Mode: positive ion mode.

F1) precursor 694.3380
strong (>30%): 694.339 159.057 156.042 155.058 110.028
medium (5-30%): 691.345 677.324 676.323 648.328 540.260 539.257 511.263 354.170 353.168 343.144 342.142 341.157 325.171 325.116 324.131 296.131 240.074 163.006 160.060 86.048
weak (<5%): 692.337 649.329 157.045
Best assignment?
Formula C35H44FN7O7 ([M+H]+), rings plus double bonds: 17. No structure assigned. Eluted at 2.9 min.
Fragment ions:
  110.028 = C5H3FN2+•
  159.057 = C6H8FN2O2+
  648.328 = C34H43FN7O5+ (CH2O2 lost)
  676.323 = C35H43FN7O6+ (H2O lost)

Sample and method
Listed for the study as a whole: Paenibacillus peoriae KCTC 3763, Pseudomonas fluorescens
Instrument: impact HD
Study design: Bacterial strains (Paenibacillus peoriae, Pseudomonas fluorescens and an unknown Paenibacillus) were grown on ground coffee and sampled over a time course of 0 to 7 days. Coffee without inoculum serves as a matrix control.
Material: ground coffee culture extract
Extract: 50% methanol in water
Time: day 7
Title: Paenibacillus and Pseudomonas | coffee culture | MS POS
